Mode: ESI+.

{"title": "S1", "precursor_charge": "1+", "selected_ion_mz": 453.1393, "MZ": [139.039, 291.086, 123.044, 165.055, 85.029, 147.044, 273.075, 181.050, 145.050, 205.049, 127.039, 453.135, 163.039, 151.039], "rel_int": [100, 41, 40, 22, 14, 6, 6, 5, 5, 5, 4, 4, 4, 3], "ann": ["C7H7O3+", "", "C7H7O2+", "C9H9O3+", "C4H5O2+", "C9H7O2+", "", "C9H9O4+", "C6H9O4+", "C11H9O4+", "", "C21H25O11+ (precursor)", "", ""]}
ID: C21H25O11+; most likely C21H24O11 as [M+H]+. No structure assigned. Class: Flavonoids. Estimated probability 0.97. Eluted at 3.4 min.
Possible structures for C21H24O11 [M+H]+ (probability): Catechin 7-O-glucopyranoside, OCC1OC(Oc2cc(O)c3c(c2)OC(c2ccc(O)c(O)c2)C(O)C3)C(O)C(O)C1O: 50%; Catechin-5-O-glucoside, OCC1OC(Oc2cc(O)cc3c2CC(O)C(c2ccc(O)c(O)c2)O3)C(O)C(O)C1O: 17%; Catechin 4'-O-glucopyranoside, OCC1OC(Oc2ccc(C3Oc4cc(O)cc(O)c4CC3O)cc2O)C(O)C(O)C1O: 7%; Catechin 3'-glucoside, OCC1OC(Oc2cc(C3Oc4cc(O)cc(O)c4CC3O)ccc2O)C(O)C(O)C1O: 5%; none of these: 21%

{"title": "S2", "precursor_charge": "1+", "selected_ion_mz": 519.1113, "MZ": [349.053, 519.111, 501.100, 217.011, 369.057, 367.065, 188.071, 299.060, 69.037, 101.065, 118.099, 57.962], "rel_int": [100, 91, 14, 9, 8, 6, 6, 6, 5, 4, 4, 4], "ann": ["C14H14NaO9+ (loss of C8H10O4)", "C22H24NaO13+ (precursor)", "C22H22NaO12+ (loss of H2O)", "C9H6NaO5+", "", "C14H16NaO10+ (loss of C8H8O3)", "", "C7H16NaO11+", "", "", "", ""]}
ID: C22H24NaO13+; most likely C22H24O13 as [M+Na]+. No structure assigned. Estimated probability 0.93. Eluted at 3.4 min.

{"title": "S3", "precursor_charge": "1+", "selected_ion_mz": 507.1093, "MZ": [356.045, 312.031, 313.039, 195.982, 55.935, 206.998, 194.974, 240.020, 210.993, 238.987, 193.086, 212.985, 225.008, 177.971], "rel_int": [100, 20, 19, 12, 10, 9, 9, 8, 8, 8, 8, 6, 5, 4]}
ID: Unassigned. Eluted at 3.4 min.

{"title": "S4", "precursor_charge": "1+", "selected_ion_mz": 422.1450, "MZ": [209.044, 361.092, 329.066, 177.018, 123.044, 311.055, 219.028, 165.055, 337.919, 147.045, 337.955, 153.055, 199.061, 135.043], "rel_int": [100, 75, 53, 50, 12, 7, 6, 6, 5, 3, 3, 3, 2, 2], "ann": ["C10H9O5+", "C18H17O8+ (loss of C2H7NO)", "C17H13O7+ (loss of C3H11NO2)", "C9H5O4+", "C7H7O2+", "C17H11O6+ (loss of C3H13NO3)", "C11H7O5+", "C9H9O3+", "", "", "", "", "", ""]}
ID: Ion formula probably C20H24NO9+. Estimated probability 0.51. Eluted at 3.4 min.

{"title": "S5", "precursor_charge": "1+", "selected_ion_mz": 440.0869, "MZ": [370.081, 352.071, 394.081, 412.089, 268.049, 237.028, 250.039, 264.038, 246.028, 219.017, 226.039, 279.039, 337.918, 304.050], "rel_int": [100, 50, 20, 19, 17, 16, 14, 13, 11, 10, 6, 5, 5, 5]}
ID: Not annotated. Eluted at 3.5 min.

{"title": "S6", "precursor_charge": "1+", "selected_ion_mz": 479.1191, "MZ": [133.050, 123.044, 329.066, 177.018, 165.054, 163.039, 309.060, 151.060, 219.029, 189.018, 73.029, 153.018, 179.034, 311.054], "rel_int": [100, 41, 25, 24, 21, 17, 13, 12, 7, 6, 6, 5, 5, 4], "ann": ["C5H9O4+", "C7H7O2+", "C17H13O7+ (loss of C5H10O5)", "C9H5O4+", "C9H9O3+", "C9H7O3+", "C14H13O8+ (loss of C8H10O4)", "C5H11O5+", "C11H7O5+", "", "C3H5O2+", "C7H5O4+", "C9H7O4+", ""]}
ID: Ion formula probably C22H23O12+. Estimated probability 0.82. Eluted at 3.5 min.

{"title": "S7", "precursor_charge": "1+", "selected_ion_mz": 409.1134, "MZ": [195.029, 313.070, 271.060, 325.070, 231.029, 219.029, 261.039, 259.060, 289.070, 121.029, 355.081, 337.072, 373.094, 165.018], "rel_int": [100, 85, 63, 62, 46, 44, 37, 37, 29, 27, 25, 23, 17, 12], "ann": ["C9H7O5+", "", "C15H11O5+ (loss of C4H10O5)", "", "C12H7O5+ (loss of C7H14O5)", "C11H7O5+ (loss of C8H14O5)", "C13H9O6+ (loss of C6H12O4)", "C14H11O5+ (loss of C5H10O5)", "C15H13O6+ (loss of C4H8O4)", "C7H5O2+ from *C(=O)c1ccc(O)cc1", "", "C19H13O6+ (loss of H8O4)", "C19H17O8+ (loss of 2 H2O)", "C8H5O4+"]}
ID: [M+H]+ of 1,5-anhydro-1-[2,4,6-trihydroxy-3-(4-hydroxybenzoyl)phenyl]-d-glucitol (C19H20O10); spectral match. C(O)C1OC(c2c(O)cc(O)c(C(=O)c3ccc(O)cc3)c2O)C(O)C(O)C1O. Belongs to Organooxygen compounds. Eluted at 3.6 min.

{"title": "S8", "precursor_charge": "1+", "selected_ion_mz": 409.1133, "MZ": [195.029, 313.071, 271.060, 325.071, 219.029, 259.060, 231.029, 261.040, 121.029, 289.070, 337.070, 355.081, 249.040, 183.030], "rel_int": [100, 71, 55, 46, 39, 36, 33, 29, 21, 20, 18, 17, 14, 14], "ann": ["C9H7O5+", "C17H13O6+ (loss of C2H8O4)", "C15H11O5+ (loss of C4H10O5)", "C18H13O6+ (loss of CH8O4)", "C11H7O5+ (loss of C8H14O5)", "C14H11O5+ (loss of C5H10O5)", "C12H7O5+ (loss of C7H14O5)", "C13H9O6+ (loss of C6H12O4)", "C7H5O2+ from *C(=O)c1ccc(O)cc1", "", "", "", "C12H9O6+ (loss of C7H12O4)", "C8H7O5+"]}
ID: 1,5-anhydro-1-[2,4,6-trihydroxy-3-(4-hydroxybenzoyl)phenyl]-d-glucitol, C19H20O10, [M+H]+, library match (level 2). SMILES O=C(c1ccc(O)cc1)c1c(O)cc(O)c(C2OC(CO)C(O)C(O)C2O)c1O. Class: Organooxygen compounds. Eluted at 3.6 min.

{"title": "S9", "precursor_charge": "1+", "selected_ion_mz": 475.1928, "MZ": [145.050, 85.029, 163.060, 91.039, 127.039, 97.029, 61.029, 296.114, 73.029, 158.060, 103.039, 337.861, 107.049, 109.029], "rel_int": [100, 68, 65, 40, 35, 22, 12, 9, 5, 4, 4, 3, 3, 3], "ann": ["C6H9O4+", "C4H5O2+", "C6H11O5+", "C3H7O3+", "C6H7O3+", "C5H5O2+", "C2H5O2+", "C14H18NO6+ (loss of C6H13NO5)", "C3H5O2+", "C10H8NO+", "C4H7O3+", "", "C7H7O+", "C6H5O2+"]}
ID: [M+NH4]+ of amygdalin (C20H27NO11); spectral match. N#CC(OC1OC(COC2OC(CO)C(O)C(O)C2O)C(O)C(O)C1O)c1ccccc1 Isomers are not excluded. Compound class: Organic oxygen compounds > Organooxygen compounds. Eluted at 3.6 min.

{"title": "S10", "precursor_charge": "1+", "selected_ion_mz": 475.1929, "MZ": [145.050, 85.029, 163.060, 91.039, 127.039, 97.029, 61.029, 296.113, 73.029, 115.039, 99.044, 158.060, 107.049, 278.103], "rel_int": [100, 74, 71, 44, 44, 24, 14, 8, 6, 4, 3, 2, 2, 2], "ann": ["C6H9O4+", "C4H5O2+", "C6H11O5+", "C3H7O3+", "C6H7O3+", "C5H5O2+", "C2H5O2+", "C14H18NO6+ (loss of C6H13NO5)", "C3H5O2+", "C5H7O3+", "C5H7O2+", "C10H8NO+", "C7H7O+", ""]}
ID: amygdalin, C20H27NO11, [M+NH4]+, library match (level 2). SMILES C(#N)C(OC1OC(COC2OC(CO)C(O)C(O)C2O)C(O)C(O)C1O)c1ccccc1 Regioisomers cannot be ruled out by MS2. Class: Organooxygen compounds. Eluted at 3.7 min.

{"title": "S11", "precursor_charge": "1+", "selected_ion_mz": 475.1929, "MZ": [145.050, 85.029, 163.060, 127.039, 91.039, 97.029, 61.029, 296.114, 278.103, 410.235, 181.235, 131.973], "rel_int": [100, 79, 66, 49, 44, 18, 15, 7, 6, 5, 4, 3], "ann": ["C6H9O4+", "C4H5O2+", "C6H11O5+", "C6H7O3+", "C3H7O3+", "C5H5O2+", "C2H5O2+", "C14H18NO6+ (loss of C6H13NO5)", "C14H16NO5+ (loss of C6H15NO6)", "", "", ""]}
ID: [M+NH4]+ of amygdalin (C20H27NO11); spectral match. OC1C(O)C(CO)OC(OCC2OC(OC(C#N)c3ccccc3)C(O)C(O)C2O)C1O Isomers are not excluded. Class: Organic oxygen compounds / Organooxygen compounds. Eluted at 3.7 min.

{"title": "S12", "precursor_charge": "1+", "selected_ion_mz": 507.1871, "MZ": [193.086, 303.086, 345.133, 151.039, 165.055, 123.044, 85.029, 223.097, 327.122, 147.044, 507.189, 181.086, 303.121, 259.096], "rel_int": [100, 22, 19, 15, 11, 8, 4, 4, 3, 3, 2, 1, 1, 1], "ann": ["C11H13O3+", "", "", "C8H7O3+", "C9H9O3+", "C7H7O2+", "C4H5O2+", "C12H15O4+", "C19H19O5+ (loss of C6H12O6)", "C9H7O2+", "C25H31O11+ (precursor)", "C10H13O3+", "", ""]}
ID: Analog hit: Catechin 3-O-glucose | OCC1OC(OC2Cc3c(O)cc(O)cc3OC2c2ccc(O)c(O)c2)C(O)C(O)C1O | [M+H]+ | delta +54.0470 | +C4H6. Formula C25H30O11, [M+H]+. Treat the relationship as a lead only. Eluted at 3.7 min.

{"title": "S13", "precursor_charge": "1+", "selected_ion_mz": 507.1869, "MZ": [193.086, 345.133, 303.086, 151.039, 123.044, 165.054, 327.122, 223.097, 147.044, 85.029, 205.086, 345.173, 153.055, 285.077], "rel_int": [100, 20, 19, 13, 11, 9, 4, 4, 2, 2, 2, 2, 1, 1], "ann": ["C11H13O3+", "C19H21O6+ (loss of C6H10O5)", "", "C8H7O3+", "C7H7O2+", "C9H9O3+", "", "C12H15O4+", "C9H7O2+", "C4H5O2+", "C12H13O3+", "", "C8H9O3+", ""]}
ID: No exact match. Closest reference: Catechin 3-O-glucose, OCC1OC(OC2Cc3c(O)cc(O)cc3OC2c2ccc(O)c(O)c2)C(O)C(O)C1O ([M+H]+ 453.1391), shifted by +54.0470 (+C4H6). Ion C25H31O11+, neutral C25H30O11. The scaffold is a hypothesis. Eluted at 3.7 min.

{"title": "S14", "precursor_charge": "1+", "selected_ion_mz": 450.1401, "MZ": [209.044, 361.092, 177.018, 329.065, 123.044, 163.039, 219.029, 311.055, 165.055, 147.044, 179.034, 165.019, 301.071, 207.027], "rel_int": [100, 65, 53, 51, 14, 9, 9, 8, 7, 4, 4, 3, 3, 3], "ann": ["C10H9O5+", "C18H17O8+ (loss of C3H7NO2)", "C9H5O4+", "C17H13O7+ (loss of C4H11NO3)", "C7H7O2+", "C9H7O3+", "C11H7O5+", "", "C9H9O3+", "", "", "", "", ""]}
ID: Ion formula probably C21H24NO10+. Estimated probability 0.77. Eluted at 3.7 min.

{"title": "S15", "precursor_charge": "1+", "selected_ion_mz": 475.1922, "MZ": [145.050, 85.029, 127.039, 163.060, 97.029, 91.039, 69.034, 109.029, 99.045, 61.029, 296.113, 73.029, 107.049, 325.112], "rel_int": [100, 92, 39, 24, 19, 9, 5, 5, 4, 4, 3, 2, 2, 2], "ann": ["C6H9O4+", "C4H5O2+", "C6H7O3+", "C6H11O5+", "C5H5O2+", "C3H7O3+", "C4H5O+", "C6H5O2+", "C5H7O2+", "C2H5O2+", "C14H18NO6+ (loss of C6H13NO5)", "C3H5O2+", "C7H7O+", ""]}
ID: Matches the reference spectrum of amygdalin. Formula C20H27NO11, ion [M+NH4]+, structure N#CC(OC1OC(COC2OC(CO)C(O)C(O)C2O)C(O)C(O)C1O)c1ccccc1. No standard was run, so an isomer is possible. Compound class: Organic oxygen compounds / Organooxygen compounds. Eluted at 3.7 min.

{"title": "S16", "precursor_charge": "1+", "selected_ion_mz": 518.1869, "MZ": [205.071, 127.039, 109.029, 134.060, 187.060, 152.071, 85.029, 145.050, 163.039, 169.049, 213.248, 106.065, 312.853], "rel_int": [100, 48, 46, 44, 27, 20, 13, 13, 9, 9, 6, 6, 6], "ann": ["C8H13O6+", "C6H7O3+", "C6H5O2+", "C8H8NO+", "C8H11O5+", "C8H10NO2+", "C4H5O2+", "C6H9O4+", "C9H7O3+", "C8H9O4+", "", "C7H8N+", ""]}
ID: Composition C22H32NO13+; not identified further. Estimated probability 1.00. Eluted at 3.8 min.

{"title": "S17", "precursor_charge": "1+", "selected_ion_mz": 475.1925, "MZ": [145.050, 85.029, 127.039, 163.060, 97.029, 91.039, 109.029, 69.034, 61.029, 296.113, 107.050, 99.045, 180.087, 158.060], "rel_int": [100, 88, 41, 31, 19, 9, 6, 5, 4, 4, 3, 3, 2, 2], "ann": ["C6H9O4+", "C4H5O2+", "C6H7O3+", "C6H11O5+", "C5H5O2+", "C3H7O3+", "C6H5O2+", "C4H5O+", "C2H5O2+", "C14H18NO6+ (loss of C6H13NO5)", "C7H7O+", "C5H7O2+", "C6H14NO5+", "C10H8NO+"]}
ID: Neutral formula C20H27NO11 ([M+NH4]+); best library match amygdalin, SMILES N#CC(OC1OC(COC2OC(CO)C(O)C(O)C2O)C(O)C(O)C1O)c1ccccc1. Stereochemistry is not determined. Class: Organic oxygen compounds / Organooxygen compounds. Eluted at 3.8 min.

{"title": "S18", "precursor_charge": "1+", "selected_ion_mz": 475.1925, "MZ": [145.050, 85.029, 127.039, 163.060, 97.029, 91.039, 109.029, 296.114, 99.045, 61.029, 69.034, 107.050, 273.029, 411.058], "rel_int": [100, 84, 39, 29, 19, 9, 5, 4, 4, 3, 3, 2, 2, 2], "ann": ["C6H9O4+", "C4H5O2+", "C6H7O3+", "C6H11O5+", "C5H5O2+", "C3H7O3+", "C6H5O2+", "C14H18NO6+ (loss of C6H13NO5)", "C5H7O2+", "C2H5O2+", "C4H5O+", "C7H7O+", "", ""]}
ID: [M+NH4]+, C20H27NO11, N#CC(OC1OC(COC2OC(CO)C(O)C(O)C2O)C(O)C(O)C1O)c1ccccc1, amygdalin [level 2] Isomers are not excluded. Compound class: Organic oxygen compounds > Organooxygen compounds. Eluted at 3.8 min.

{"title": "S19", "precursor_charge": "1+", "selected_ion_mz": 633.1980, "MZ": [163.039, 343.118, 139.039, 181.086, 135.044, 205.085, 301.071, 315.123, 123.044, 273.075, 313.106, 325.106, 193.085, 271.060], "rel_int": [100, 64, 63, 59, 39, 35, 33, 22, 21, 18, 17, 13, 13, 12], "ann": ["C9H7O3+", "C19H19O6+", "C7H7O3+", "C10H13O3+", "C8H7O2+", "", "C16H13O6+", "C18H19O5+", "C7H7O2+", "", "", "", "C11H13O3+", ""]}
ID: C34H33O12+; most likely C34H32O12 as [M+H]+. No structure assigned. Estimated probability 0.94. Eluted at 3.8 min.

{"title": "S20", "precursor_charge": "1+", "selected_ion_mz": 507.1864, "MZ": [193.086, 151.039, 303.086, 345.133, 165.055, 123.044, 377.018, 327.123, 223.097, 85.029, 147.044, 303.118, 285.076], "rel_int": [100, 16, 12, 12, 6, 5, 2, 2, 2, 2, 2, 1, 1], "ann": ["C11H13O3+", "C8H7O3+", "", "C19H21O6+ (loss of C6H10O5)", "C9H9O3+", "C7H7O2+", "", "C19H19O5+ (loss of C6H12O6)", "C12H15O4+", "C4H5O2+", "C9H7O2+", "", ""]}
ID: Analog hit: Catechin 3-O-glucose | OCC1OC(OC2Cc3c(O)cc(O)cc3OC2c2ccc(O)c(O)c2)C(O)C(O)C1O | [M+H]+ | delta +54.0470 | +C4H6. Formula C25H30O11, [M+H]+. The formula is firmer than the structure. Eluted at 3.8 min.

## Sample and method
Species: Prunus africana
Mass spectrometer: Orbitrap Fusion
Study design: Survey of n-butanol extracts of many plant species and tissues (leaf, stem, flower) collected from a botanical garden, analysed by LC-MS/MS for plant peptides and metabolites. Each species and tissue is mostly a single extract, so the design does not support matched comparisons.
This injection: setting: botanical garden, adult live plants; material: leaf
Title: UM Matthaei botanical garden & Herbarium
